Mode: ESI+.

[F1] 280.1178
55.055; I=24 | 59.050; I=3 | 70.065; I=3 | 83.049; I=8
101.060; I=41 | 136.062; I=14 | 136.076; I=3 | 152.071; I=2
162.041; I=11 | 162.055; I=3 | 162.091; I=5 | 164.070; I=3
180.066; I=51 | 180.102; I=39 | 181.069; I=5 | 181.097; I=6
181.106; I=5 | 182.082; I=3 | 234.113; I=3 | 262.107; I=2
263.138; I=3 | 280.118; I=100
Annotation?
Formula C14H17NO5 ([M+H]+), rings plus double bonds: 7. No structure assigned. Observed at 60 s.
Annotated peaks: m/z 55.055 C4H7+; m/z 59.050 C3H7O+; m/z 70.065 C4H8N+; m/z 83.049 C5H7O+; m/z 101.060 C5H9O2+; m/z 136.076 C8H10NO+; m/z 152.071 C8H10NO2+; m/z 162.055 C9H8NO2+; m/z 162.091 C10H12NO+; m/z 164.070 C9H10NO2+; m/z 180.066 C9H10NO3+; m/z 180.102 C10H14NO2+; m/z 182.082 C9H12NO3+ loss of C5H6O2; m/z 234.113 C13H16NO3+ loss of CH2O2; m/z 262.107 C14H16NO4+ loss of H2O; m/z 280.118 precursor

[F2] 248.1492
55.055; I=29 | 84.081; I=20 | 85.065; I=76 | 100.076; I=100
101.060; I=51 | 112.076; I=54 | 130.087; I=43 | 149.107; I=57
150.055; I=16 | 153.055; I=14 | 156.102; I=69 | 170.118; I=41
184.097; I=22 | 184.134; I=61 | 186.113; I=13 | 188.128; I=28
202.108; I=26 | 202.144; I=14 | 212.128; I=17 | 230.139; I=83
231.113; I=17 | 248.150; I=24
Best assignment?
C11H22NO5+; most likely C11H21NO5 as [M+H]+. No structure assigned. Observed at 60 s.
Annotated peaks: m/z 55.055 C4H7+; m/z 84.081 C5H10N+; m/z 85.065 C5H9O+; m/z 100.076 C5H10NO+; m/z 101.060 C5H9O2+; m/z 112.076 C6H10NO+; m/z 130.087 C6H12NO2+; m/z 150.055 C8H8NO2+ loss of C3H14O3; m/z 153.055 C8H9O3+ loss of C3H13NO2; m/z 156.102 C8H14NO2+ loss of C3H8O3; m/z 170.118 C9H16NO2+ loss of C2H6O3; m/z 184.097 C9H14NO3+ loss of C2H8O2; m/z 184.134 C10H18NO2+ loss of CH2O2 + H2O; m/z 186.113 C9H16NO3+ loss of C2H6O2; m/z 188.128 C9H18NO3+ loss of C2H4O2; m/z 202.108 C9H16NO4+ loss of C2H6O; m/z 202.144 C10H20NO3+ loss of CH2O2; m/z 212.128 C11H18NO3+ loss of 2 H2O; m/z 230.139 C11H20NO4+ loss of H2O; m/z 248.150 precursor

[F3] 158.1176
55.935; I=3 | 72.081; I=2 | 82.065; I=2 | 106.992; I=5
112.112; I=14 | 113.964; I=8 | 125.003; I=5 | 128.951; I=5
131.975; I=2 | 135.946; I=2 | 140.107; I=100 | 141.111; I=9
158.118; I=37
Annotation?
The ion is C8H16NO2+. Observed at 60 s.
Annotated peaks: m/z 112.112 C7H14N+ loss of CH2O2; m/z 140.107 C8H14NO+ loss of H2O; m/z 158.118 precursor

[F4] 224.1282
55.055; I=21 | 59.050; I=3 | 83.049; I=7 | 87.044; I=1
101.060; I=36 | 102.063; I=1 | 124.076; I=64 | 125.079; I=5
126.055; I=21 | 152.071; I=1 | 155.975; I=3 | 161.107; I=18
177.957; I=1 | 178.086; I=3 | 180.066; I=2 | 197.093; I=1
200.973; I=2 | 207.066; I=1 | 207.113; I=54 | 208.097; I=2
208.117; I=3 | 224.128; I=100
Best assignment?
The ion is C12H18NO3+. Observed at 61 s.
Annotated peaks: m/z 55.055 C4H7+; m/z 59.050 C3H7O+; m/z 83.049 C5H7O+; m/z 101.060 C5H9O2+; m/z 124.076 C7H10NO+; m/z 126.055 C6H8NO2+ loss of C6H10O; m/z 178.086 C10H12NO2+ loss of C2H6O; m/z 224.128 precursor

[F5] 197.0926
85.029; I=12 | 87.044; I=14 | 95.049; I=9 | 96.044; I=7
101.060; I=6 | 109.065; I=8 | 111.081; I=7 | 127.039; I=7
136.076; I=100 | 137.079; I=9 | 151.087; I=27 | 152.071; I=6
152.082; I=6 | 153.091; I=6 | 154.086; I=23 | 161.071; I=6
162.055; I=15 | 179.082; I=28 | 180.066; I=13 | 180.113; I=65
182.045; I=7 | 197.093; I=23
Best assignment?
The ion is C9H13N2O3+. Observed at 62 s.
Annotated peaks: m/z 85.029 C4H5O2+; m/z 87.044 C4H7O2+; m/z 95.049 C6H7O+; m/z 96.044 C5H6NO+; m/z 101.060 C5H9O2+ loss of C4H4N2O; m/z 109.065 C7H9O+ loss of C2H4N2O2; m/z 111.081 C7H11O+ loss of C2H2N2O2; m/z 127.039 C6H7O3+ loss of C3H6N2; m/z 136.076 C8H10NO+ loss of CH3NO2; m/z 151.087 C8H11N2O+ loss of CH2O2; m/z 152.071 C8H10NO2+ loss of CH3NO; m/z 154.086 C8H12NO2+ loss of HNCO; m/z 161.071 C9H9N2O+ loss of 2 H2O; m/z 162.055 C9H8NO2+ loss of H2O + NH3; m/z 179.082 C9H11N2O2+ loss of H2O; m/z 180.066 C9H10NO3+ loss of NH3; m/z 197.093 precursor

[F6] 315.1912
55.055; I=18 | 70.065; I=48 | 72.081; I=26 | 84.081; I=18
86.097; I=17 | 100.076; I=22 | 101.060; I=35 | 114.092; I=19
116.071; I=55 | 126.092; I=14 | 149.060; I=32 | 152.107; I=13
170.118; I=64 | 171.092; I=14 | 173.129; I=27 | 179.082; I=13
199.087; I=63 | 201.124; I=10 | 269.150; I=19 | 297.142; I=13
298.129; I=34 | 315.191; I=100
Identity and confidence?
C15H27N2O5+; most likely C15H26N2O5 as [M+H]+. No structure assigned. Observed at 63 s.
Annotated peaks: m/z 55.055 C4H7+; m/z 70.065 C4H8N+; m/z 72.081 C4H10N+; m/z 84.081 C5H10N+; m/z 86.097 C5H12N+; m/z 100.076 C5H10NO+; m/z 101.060 C5H9O2+; m/z 114.092 C6H12NO+; m/z 116.071 C5H10NO2+; m/z 126.092 C7H12NO+; m/z 149.060 C9H9O2+; m/z 152.107 C9H14NO+; m/z 170.118 C9H16NO2+; m/z 171.092 C11H11N2+; m/z 173.129 C8H17N2O2+; m/z 199.087 C12H11N2O+; m/z 201.124 C9H17N2O3+; m/z 269.150 C13H21N2O4+ loss of C2H6O; m/z 315.191 precursor
Chance of each structure for C15H26N2O5 [M+H]+: CC(C)C(NC(=O)OC(C)(C)C)C(=O)N1CCCC1C(=O)O, p=38%; CC(C)CC1OC(=O)C(C)OC(=O)C(CCCN)N(C)C1=O (in silico), p=3%; other, p=59%

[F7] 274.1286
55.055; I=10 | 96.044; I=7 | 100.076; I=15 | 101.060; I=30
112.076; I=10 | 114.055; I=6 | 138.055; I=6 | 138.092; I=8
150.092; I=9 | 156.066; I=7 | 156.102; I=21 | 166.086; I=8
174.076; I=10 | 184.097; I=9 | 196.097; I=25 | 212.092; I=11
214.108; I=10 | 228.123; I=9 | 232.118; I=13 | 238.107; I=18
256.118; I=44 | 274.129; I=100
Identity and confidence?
The ion is C12H20NO6+. Observed at 64 s.
Annotated peaks: m/z 55.055 C4H7+; m/z 96.044 C5H6NO+; m/z 100.076 C5H10NO+; m/z 101.060 C5H9O2+; m/z 112.076 C6H10NO+; m/z 114.055 C5H8NO2+; m/z 138.055 C7H8NO2+; m/z 138.092 C8H12NO+; m/z 150.092 C9H12NO+; m/z 156.066 C7H10NO3+; m/z 156.102 C8H14NO2+; m/z 166.086 C9H12NO2+; m/z 174.076 C7H12NO4+; m/z 184.097 C9H14NO3+ loss of C3H6O3; m/z 196.097 C10H14NO3+ loss of C2H6O3; m/z 212.092 C10H14NO4+ loss of C2H6O2; m/z 214.108 C10H16NO4+ loss of C2H4O2; m/z 228.123 C11H18NO4+ loss of CH2O2; m/z 232.118 C10H18NO5+ loss of C2H2O; m/z 238.107 C12H16NO4+ loss of 2 H2O; m/z 256.118 C12H18NO5+ loss of H2O; m/z 274.129 precursor

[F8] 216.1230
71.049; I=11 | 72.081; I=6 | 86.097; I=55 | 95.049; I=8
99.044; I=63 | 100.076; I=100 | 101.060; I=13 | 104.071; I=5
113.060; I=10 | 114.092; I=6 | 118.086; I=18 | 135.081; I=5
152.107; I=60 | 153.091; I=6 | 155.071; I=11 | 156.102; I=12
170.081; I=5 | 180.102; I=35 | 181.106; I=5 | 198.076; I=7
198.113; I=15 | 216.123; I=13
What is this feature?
The ion is C10H18NO4+. Observed at 65 s.
Annotated peaks: m/z 71.049 C4H7O+; m/z 72.081 C4H10N+; m/z 86.097 C5H12N+; m/z 95.049 C6H7O+; m/z 99.044 C5H7O2+; m/z 100.076 C5H10NO+; m/z 101.060 C5H9O2+; m/z 104.071 C4H10NO2+; m/z 113.060 C6H9O2+; m/z 114.092 C6H12NO+; m/z 118.086 C5H12NO2+ loss of C5H6O2; m/z 135.081 C9H11O+ loss of CH7NO3; m/z 152.107 C9H14NO+ loss of CH2O2 + H2O; m/z 153.091 C9H13O2+ loss of CH5NO2; m/z 155.071 C8H11O3+ loss of C2H7NO; m/z 156.102 C8H14NO2+ loss of C2H4O2; m/z 170.081 C8H12NO3+ loss of C2H6O; m/z 180.102 C10H14NO2+ loss of 2 H2O; m/z 198.113 C10H16NO3+ loss of H2O; m/z 216.123 precursor

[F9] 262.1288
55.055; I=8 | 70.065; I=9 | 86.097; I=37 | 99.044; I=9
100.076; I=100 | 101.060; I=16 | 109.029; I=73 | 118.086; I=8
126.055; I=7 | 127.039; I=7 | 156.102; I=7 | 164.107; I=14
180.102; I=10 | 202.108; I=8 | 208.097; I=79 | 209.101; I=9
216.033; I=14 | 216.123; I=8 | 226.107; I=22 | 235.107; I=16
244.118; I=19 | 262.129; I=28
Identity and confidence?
C11H20NO6+; most likely C11H19NO6 as [M+H]+. No structure assigned. Observed at 65 s.
Annotated peaks: m/z 55.055 C4H7+; m/z 70.065 C4H8N+; m/z 86.097 C5H12N+; m/z 99.044 C5H7O2+; m/z 100.076 C5H10NO+; m/z 101.060 C5H9O2+; m/z 109.029 C6H5O2+; m/z 118.086 C5H12NO2+; m/z 126.055 C6H8NO2+; m/z 127.039 C6H7O3+; m/z 156.102 C8H14NO2+; m/z 164.107 C10H14NO+ loss of CH6O5; m/z 180.102 C10H14NO2+ loss of CH6O4; m/z 202.108 C9H16NO4+ loss of C2H4O2; m/z 208.097 C11H14NO3+ loss of 3 H2O; m/z 216.123 C10H18NO4+ loss of CH2O2; m/z 226.107 C11H16NO4+ loss of 2 H2O; m/z 244.118 C11H18NO5+ loss of H2O; m/z 262.129 precursor
Chance of each structure for C11H19NO6 [M+H]+: CC(O)(CC(=O)O)CC(=O)NCCCCC(=O)O (in silico), p=14%; other, p=86%

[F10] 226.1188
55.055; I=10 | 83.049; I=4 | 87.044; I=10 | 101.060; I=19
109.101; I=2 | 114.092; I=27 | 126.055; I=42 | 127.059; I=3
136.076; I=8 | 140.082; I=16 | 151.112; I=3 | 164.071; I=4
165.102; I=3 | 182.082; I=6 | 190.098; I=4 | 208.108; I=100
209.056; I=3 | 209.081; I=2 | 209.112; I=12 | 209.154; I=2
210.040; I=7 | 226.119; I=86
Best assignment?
C10H16N3O3+; most likely C10H15N3O3 as [M+H]+. No structure assigned. Observed at 66 s.
Annotated peaks: m/z 55.055 C4H7+; m/z 87.044 C4H7O2+; m/z 101.060 C5H9O2+; m/z 114.092 C6H12NO+; m/z 126.055 C6H8NO2+; m/z 136.076 C8H10NO+ loss of C2H6N2O2; m/z 140.082 C6H10N3O+ loss of C4H6O2; m/z 164.071 C9H10NO2+ loss of CH6N2O; m/z 182.082 C9H12NO3+ loss of CH4N2; m/z 190.098 C10H12N3O+ loss of 2 H2O; m/z 208.108 C10H14N3O2+ loss of H2O; m/z 226.119 precursor

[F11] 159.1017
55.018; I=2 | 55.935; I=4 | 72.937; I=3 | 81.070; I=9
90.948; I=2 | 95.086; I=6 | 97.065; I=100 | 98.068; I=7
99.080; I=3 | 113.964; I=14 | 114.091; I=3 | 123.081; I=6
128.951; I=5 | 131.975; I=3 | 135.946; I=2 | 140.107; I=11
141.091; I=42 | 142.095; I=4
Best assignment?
C8H15O3+; most likely C8H14O3 as [M+H]+. No structure assigned. Observed at 68 s.
Annotated peaks: m/z 81.070 C6H9+ loss of C2H6O3; m/z 95.086 C7H11+ loss of CH2O2 + H2O; m/z 97.065 C6H9O+ loss of C2H6O2; m/z 123.081 C8H11O+ loss of 2 H2O; m/z 141.091 C8H13O2+ loss of H2O

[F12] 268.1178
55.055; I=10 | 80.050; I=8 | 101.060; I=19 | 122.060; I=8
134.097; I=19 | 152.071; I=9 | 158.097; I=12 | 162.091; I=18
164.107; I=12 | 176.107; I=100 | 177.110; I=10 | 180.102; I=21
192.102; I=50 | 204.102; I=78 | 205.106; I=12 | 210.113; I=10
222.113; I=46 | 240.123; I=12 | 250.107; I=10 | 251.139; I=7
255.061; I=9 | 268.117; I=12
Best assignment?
The ion is C13H18NO5+. Observed at 70 s.
Annotated peaks: m/z 55.055 C4H7+; m/z 80.050 C5H6N+; m/z 101.060 C5H9O2+; m/z 122.060 C7H8NO+; m/z 134.097 C9H12N+; m/z 152.071 C8H10NO2+; m/z 158.097 C11H12N+; m/z 162.091 C10H12NO+; m/z 164.107 C10H14NO+; m/z 176.107 C11H14NO+ loss of C2H4O4; m/z 180.102 C10H14NO2+ loss of C3H4O3; m/z 192.102 C11H14NO2+ loss of C2H4O3; m/z 204.102 C12H14NO2+ loss of CH2O2 + H2O; m/z 210.113 C11H16NO3+ loss of C2H2O2; m/z 222.113 C12H16NO3+ loss of CH2O2; m/z 240.123 C12H18NO4+ loss of CO; m/z 250.107 C13H16NO4+ loss of H2O; m/z 268.117 precursor

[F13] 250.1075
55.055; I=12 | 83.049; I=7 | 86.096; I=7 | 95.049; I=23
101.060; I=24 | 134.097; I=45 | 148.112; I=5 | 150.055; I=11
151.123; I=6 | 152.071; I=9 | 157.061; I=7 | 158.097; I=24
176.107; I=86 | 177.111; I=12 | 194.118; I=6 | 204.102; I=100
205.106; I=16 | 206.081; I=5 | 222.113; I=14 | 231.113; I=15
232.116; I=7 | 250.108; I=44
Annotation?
The ion is C13H16NO4+. Observed at 70 s.
Annotated peaks: m/z 55.055 C4H7+; m/z 83.049 C5H7O+; m/z 86.096 C5H12N+; m/z 95.049 C6H7O+; m/z 101.060 C5H9O2+; m/z 134.097 C9H12N+; m/z 148.112 C10H14N+; m/z 150.055 C8H8NO2+; m/z 152.071 C8H10NO2+ loss of C5H6O2; m/z 158.097 C11H12N+ loss of C2H4O4; m/z 176.107 C11H14NO+ loss of C2H2O3; m/z 194.118 C11H16NO2+ loss of C2O2; m/z 204.102 C12H14NO2+ loss of CH2O2; m/z 206.081 C11H12NO3+ loss of C2H4O; m/z 222.113 C12H16NO3+ loss of CO; m/z 250.108 precursor

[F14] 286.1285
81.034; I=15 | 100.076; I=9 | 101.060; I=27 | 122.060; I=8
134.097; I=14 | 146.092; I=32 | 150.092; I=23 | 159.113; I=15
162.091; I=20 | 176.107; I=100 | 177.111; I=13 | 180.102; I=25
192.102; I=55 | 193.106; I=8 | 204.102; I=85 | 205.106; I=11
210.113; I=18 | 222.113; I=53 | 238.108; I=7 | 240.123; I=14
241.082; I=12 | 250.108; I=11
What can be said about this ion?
C13H20NO6+; most likely C13H19NO6 as [M+H]+. No structure assigned. Observed at 71 s.
Annotated peaks: m/z 81.034 C5H5O+; m/z 100.076 C5H10NO+; m/z 101.060 C5H9O2+; m/z 122.060 C7H8NO+; m/z 134.097 C9H12N+; m/z 150.092 C9H12NO+; m/z 162.091 C10H12NO+; m/z 176.107 C11H14NO+; m/z 180.102 C10H14NO2+; m/z 192.102 C11H14NO2+ loss of C2H6O4; m/z 204.102 C12H14NO2+ loss of CH6O4; m/z 210.113 C11H16NO3+ loss of C2H4O3; m/z 222.113 C12H16NO3+ loss of CH2O2 + H2O; m/z 238.108 C12H16NO4+ loss of CH4O2; m/z 240.123 C12H18NO4+ loss of CH2O2; m/z 250.108 C13H16NO4+ loss of 2 H2O

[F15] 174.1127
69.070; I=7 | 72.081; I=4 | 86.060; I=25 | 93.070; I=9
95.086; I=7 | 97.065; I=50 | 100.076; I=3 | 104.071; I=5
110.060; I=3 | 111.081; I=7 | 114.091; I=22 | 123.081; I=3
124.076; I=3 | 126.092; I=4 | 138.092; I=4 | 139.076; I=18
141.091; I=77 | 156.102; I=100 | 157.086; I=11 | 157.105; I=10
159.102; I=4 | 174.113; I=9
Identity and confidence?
The ion is C8H16NO3+. Observed at 71 s.
Annotated peaks: m/z 69.070 C5H9+; m/z 86.060 C4H8NO+ loss of C4H8O2; m/z 93.070 C7H9+ loss of CH7NO3; m/z 95.086 C7H11+ loss of CH5NO3; m/z 97.065 C6H9O+ loss of C2H7NO2; m/z 104.071 C4H10NO2+ loss of C4H6O; m/z 111.081 C7H11O+ loss of CH5NO2; m/z 114.091 C6H12NO+ loss of C2H4O2; m/z 138.092 C8H12NO+ loss of 2 H2O; m/z 139.076 C8H11O2+ loss of H2O + NH3; m/z 156.102 C8H14NO2+ loss of H2O; m/z 157.086 C8H13O3+ loss of NH3; m/z 174.113 precursor

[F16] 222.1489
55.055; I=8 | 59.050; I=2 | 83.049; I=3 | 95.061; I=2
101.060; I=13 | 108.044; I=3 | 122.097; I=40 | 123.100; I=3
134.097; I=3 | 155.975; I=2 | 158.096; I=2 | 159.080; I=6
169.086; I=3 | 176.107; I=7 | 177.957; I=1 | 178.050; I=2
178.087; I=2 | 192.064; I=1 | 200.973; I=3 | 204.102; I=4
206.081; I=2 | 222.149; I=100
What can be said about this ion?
The ion is C13H20NO2+. Observed at 72 s.
Annotated peaks: m/z 55.055 C4H7+; m/z 59.050 C3H7O+; m/z 83.049 C5H7O+; m/z 101.060 C5H9O2+; m/z 108.044 C6H6NO+; m/z 122.097 C8H12N+; m/z 134.097 C9H12N+ loss of C4H8O2; m/z 158.096 C11H12N+ loss of C2H8O2; m/z 159.080 C11H11O+ loss of C2H9NO; m/z 176.107 C11H14NO+ loss of C2H6O; m/z 178.087 C10H12NO2+ loss of C3H8; m/z 222.149 precursor

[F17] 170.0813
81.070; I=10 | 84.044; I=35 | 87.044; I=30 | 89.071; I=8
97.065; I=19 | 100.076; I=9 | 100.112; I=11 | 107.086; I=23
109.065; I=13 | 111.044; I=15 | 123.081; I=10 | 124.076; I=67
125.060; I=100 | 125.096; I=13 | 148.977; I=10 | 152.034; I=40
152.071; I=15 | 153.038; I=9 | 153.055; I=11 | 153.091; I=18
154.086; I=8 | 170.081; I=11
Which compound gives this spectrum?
The ion is C8H12NO3+. Observed at 72 s.
Annotated peaks: m/z 81.070 C6H9+ loss of C2H3NO3; m/z 84.044 C4H6NO+ loss of C4H6O2; m/z 87.044 C4H7O2+ loss of C4H5NO; m/z 97.065 C6H9O+ loss of C2H3NO2; m/z 100.076 C5H10NO+ loss of C3H2O2; m/z 109.065 C7H9O+ loss of CH3NO2; m/z 111.044 C6H7O2+ loss of C2H5NO; m/z 124.076 C7H10NO+ loss of CH2O2; m/z 125.060 C7H9O2+ loss of CH3NO; m/z 152.071 C8H10NO2+ loss of H2O; m/z 153.055 C8H9O3+ loss of NH3; m/z 170.081 precursor

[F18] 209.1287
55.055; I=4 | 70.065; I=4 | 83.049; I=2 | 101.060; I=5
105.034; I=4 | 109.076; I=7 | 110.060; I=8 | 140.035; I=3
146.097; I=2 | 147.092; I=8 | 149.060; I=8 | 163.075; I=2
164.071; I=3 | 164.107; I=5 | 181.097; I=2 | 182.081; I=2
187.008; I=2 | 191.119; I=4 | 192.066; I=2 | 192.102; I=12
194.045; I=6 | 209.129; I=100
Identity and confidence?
The ion is C11H17N2O2+. Observed at 73 s.
Annotated peaks: m/z 55.055 C4H7+; m/z 70.065 C4H8N+; m/z 83.049 C5H7O+; m/z 101.060 C5H9O2+; m/z 105.034 C7H5O+; m/z 109.076 C6H9N2+; m/z 110.060 C6H8NO+ loss of C5H9NO; m/z 146.097 C10H12N+ loss of CH5NO2; m/z 147.092 C9H11N2+ loss of C2H6O2; m/z 149.060 C9H9O2+ loss of C2H8N2; m/z 163.075 C10H11O2+ loss of CH6N2; m/z 164.071 C9H10NO2+ loss of C2H7N; m/z 164.107 C10H14NO+ loss of CH3NO; m/z 181.097 C9H13N2O2+ loss of C2H4; m/z 191.119 C11H15N2O+ loss of H2O; m/z 192.102 C11H14NO2+ loss of NH3; m/z 209.129 precursor

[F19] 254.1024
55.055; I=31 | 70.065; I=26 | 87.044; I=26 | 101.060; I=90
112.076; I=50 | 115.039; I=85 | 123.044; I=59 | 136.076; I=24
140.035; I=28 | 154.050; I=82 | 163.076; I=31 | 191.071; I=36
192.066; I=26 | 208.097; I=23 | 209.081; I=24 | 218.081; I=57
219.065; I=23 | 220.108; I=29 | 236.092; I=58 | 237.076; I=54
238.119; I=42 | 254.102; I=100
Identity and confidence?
The ion is C12H16NO5+. Observed at 73 s.
Annotated peaks: m/z 55.055 C4H7+; m/z 70.065 C4H8N+; m/z 87.044 C4H7O2+; m/z 101.060 C5H9O2+; m/z 112.076 C6H10NO+; m/z 115.039 C5H7O3+; m/z 123.044 C7H7O2+; m/z 136.076 C8H10NO+; m/z 140.035 C6H6NO3+; m/z 154.050 C7H8NO3+; m/z 163.076 C10H11O2+ loss of C2H5NO3; m/z 191.071 C11H11O3+ loss of CH5NO2; m/z 192.066 C10H10NO3+ loss of C2H6O2; m/z 208.097 C11H14NO3+ loss of CH2O2; m/z 209.081 C11H13O4+ loss of CH3NO; m/z 218.081 C12H12NO3+ loss of 2 H2O; m/z 219.065 C12H11O4+ loss of H2O + NH3; m/z 236.092 C12H14NO4+ loss of H2O; m/z 237.076 C12H13O5+ loss of NH3; m/z 254.102 precursor

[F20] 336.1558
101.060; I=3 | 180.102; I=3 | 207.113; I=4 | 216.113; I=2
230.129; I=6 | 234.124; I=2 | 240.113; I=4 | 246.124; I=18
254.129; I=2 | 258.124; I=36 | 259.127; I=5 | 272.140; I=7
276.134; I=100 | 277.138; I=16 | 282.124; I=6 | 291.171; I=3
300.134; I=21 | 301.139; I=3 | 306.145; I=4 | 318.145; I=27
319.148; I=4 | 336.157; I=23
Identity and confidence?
C16H22N3O5+; most likely C16H21N3O5 as [M+H]+. No structure assigned. Observed at 74 s.
Annotated peaks: m/z 230.129 C13H16N3O+; m/z 240.113 C14H14N3O+ loss of C2H8O4; m/z 246.124 C13H16N3O2+ loss of C3H6O3; m/z 258.124 C14H16N3O2+ loss of C2H6O3; m/z 272.140 C15H18N3O2+ loss of CH2O2 + H2O; m/z 276.134 C14H18N3O3+ loss of C2H4O2; m/z 282.124 C16H16N3O2+ loss of 3 H2O; m/z 300.134 C16H18N3O3+ loss of 2 H2O; m/z 306.145 C15H20N3O4+ loss of CH2O; m/z 318.145 C16H20N3O4+ loss of H2O; m/z 336.157 precursor

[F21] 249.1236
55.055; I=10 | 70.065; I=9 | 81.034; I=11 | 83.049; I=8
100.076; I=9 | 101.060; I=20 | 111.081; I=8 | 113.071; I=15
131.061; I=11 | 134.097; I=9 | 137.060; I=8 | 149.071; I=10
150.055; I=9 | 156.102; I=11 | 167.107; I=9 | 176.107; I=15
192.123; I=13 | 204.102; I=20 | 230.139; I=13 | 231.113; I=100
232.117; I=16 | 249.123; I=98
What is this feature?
The ion is C13H17N2O3+. Observed at 78 s.
Annotated peaks: m/z 55.055 C4H7+; m/z 70.065 C4H8N+; m/z 81.034 C5H5O+; m/z 83.049 C5H7O+; m/z 100.076 C5H10NO+; m/z 101.060 C5H9O2+; m/z 111.081 C7H11O+; m/z 113.071 C5H9N2O+; m/z 131.061 C8H7N2+; m/z 134.097 C9H12N+; m/z 137.060 C8H9O2+; m/z 149.071 C8H9N2O+; m/z 150.055 C8H8NO2+ loss of C5H9NO; m/z 156.102 C8H14NO2+ loss of C5H3NO; m/z 167.107 C10H15O2+ loss of C3H2N2O; m/z 176.107 C11H14NO+ loss of C2H3NO2; m/z 204.102 C12H14NO2+ loss of CH3NO; m/z 231.113 C13H15N2O2+ loss of H2O; m/z 249.123 precursor

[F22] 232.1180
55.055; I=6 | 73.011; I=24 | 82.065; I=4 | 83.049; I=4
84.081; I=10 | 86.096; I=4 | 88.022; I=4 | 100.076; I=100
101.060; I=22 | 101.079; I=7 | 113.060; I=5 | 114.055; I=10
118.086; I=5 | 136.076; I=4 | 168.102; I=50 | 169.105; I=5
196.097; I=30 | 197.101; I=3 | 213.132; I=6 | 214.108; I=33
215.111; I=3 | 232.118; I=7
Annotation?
The ion is C10H18NO5+. Observed at 78 s.
Annotated peaks: m/z 55.055 C4H7+; m/z 82.065 C5H8N+; m/z 84.081 C5H10N+; m/z 86.096 C5H12N+; m/z 100.076 C5H10NO+; m/z 101.060 C5H9O2+; m/z 113.060 C6H9O2+; m/z 114.055 C5H8NO2+; m/z 118.086 C5H12NO2+; m/z 168.102 C9H14NO2+ loss of CH2O2 + H2O; m/z 196.097 C10H14NO3+ loss of 2 H2O; m/z 214.108 C10H16NO4+ loss of H2O; m/z 232.118 precursor

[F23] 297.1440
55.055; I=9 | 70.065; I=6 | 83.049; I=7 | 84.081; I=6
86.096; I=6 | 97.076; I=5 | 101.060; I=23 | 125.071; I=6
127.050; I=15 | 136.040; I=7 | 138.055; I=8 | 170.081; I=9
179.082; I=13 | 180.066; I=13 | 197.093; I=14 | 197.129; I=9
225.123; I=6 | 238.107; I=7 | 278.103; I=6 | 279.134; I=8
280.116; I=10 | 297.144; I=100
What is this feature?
Ion formula probably C14H21N2O5+. Observed at 80 s.
Annotated peaks: m/z 55.055 C4H7+; m/z 70.065 C4H8N+; m/z 83.049 C5H7O+; m/z 84.081 C5H10N+; m/z 86.096 C5H12N+; m/z 97.076 C5H9N2+; m/z 101.060 C5H9O2+; m/z 125.071 C6H9N2O+; m/z 127.050 C5H7N2O2+; m/z 136.040 C7H6NO2+; m/z 138.055 C7H8NO2+; m/z 170.081 C8H12NO3+; m/z 179.082 C9H11N2O2+; m/z 180.066 C9H10NO3+; m/z 197.093 C9H13N2O3+; m/z 197.129 C10H17N2O2+; m/z 225.123 C11H17N2O3+ loss of C3H4O2; m/z 238.107 C12H16NO4+ loss of C2H5NO; m/z 279.134 C14H19N2O4+ loss of H2O; m/z 297.144 precursor

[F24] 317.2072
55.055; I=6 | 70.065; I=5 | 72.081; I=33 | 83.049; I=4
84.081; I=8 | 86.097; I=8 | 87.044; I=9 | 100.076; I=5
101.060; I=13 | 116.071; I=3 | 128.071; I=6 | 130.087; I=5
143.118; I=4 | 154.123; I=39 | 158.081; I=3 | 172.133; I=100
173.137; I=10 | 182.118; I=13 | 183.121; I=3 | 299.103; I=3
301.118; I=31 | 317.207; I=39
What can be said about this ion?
C15H29N2O5+; most likely C15H28N2O5 as [M+H]+. No structure assigned. Likely class: Carboxylic acids and derivatives. Observed at 80 s.
Annotated peaks: m/z 55.055 C4H7+; m/z 70.065 C4H8N+; m/z 72.081 C4H10N+; m/z 84.081 C5H10N+; m/z 86.097 C5H12N+; m/z 87.044 C4H7O2+; m/z 100.076 C5H10NO+; m/z 101.060 C5H9O2+; m/z 128.071 C6H10NO2+; m/z 130.087 C6H12NO2+; m/z 143.118 C7H15N2O+; m/z 154.123 C9H16NO+; m/z 172.133 C9H18NO2+; m/z 182.118 C10H16NO2+; m/z 317.207 precursor
Chance of each structure for C15H28N2O5 [M+H]+: CCC(O)CC(=O)NC(C(=O)NC(C(=O)O)C(C)C)C(C)C (in silico), p=12%; other, p=88%

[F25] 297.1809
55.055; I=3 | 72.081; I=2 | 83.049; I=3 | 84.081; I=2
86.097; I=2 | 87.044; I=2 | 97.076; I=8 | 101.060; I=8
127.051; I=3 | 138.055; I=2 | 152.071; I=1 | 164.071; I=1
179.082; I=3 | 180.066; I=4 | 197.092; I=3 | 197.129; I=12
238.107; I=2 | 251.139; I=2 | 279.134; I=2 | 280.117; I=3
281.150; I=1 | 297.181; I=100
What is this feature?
C15H25N2O4+; most likely C15H24N2O4 as [M+H]+. No structure assigned. Observed at 81 s.
Annotated peaks: m/z 55.055 C4H7+; m/z 72.081 C4H10N+; m/z 83.049 C5H7O+; m/z 84.081 C5H10N+; m/z 86.097 C5H12N+; m/z 87.044 C4H7O2+; m/z 97.076 C5H9N2+; m/z 101.060 C5H9O2+; m/z 127.051 C5H7N2O2+; m/z 138.055 C7H8NO2+; m/z 152.071 C8H10NO2+; m/z 164.071 C9H10NO2+; m/z 179.082 C9H11N2O2+; m/z 180.066 C9H10NO3+; m/z 197.092 C9H13N2O3+; m/z 197.129 C10H17N2O2+; m/z 238.107 C12H16NO4+ loss of C3H9N; m/z 251.139 C13H19N2O3+ loss of C2H6O; m/z 281.150 C14H21N2O4+ loss of CH4; m/z 297.181 precursor

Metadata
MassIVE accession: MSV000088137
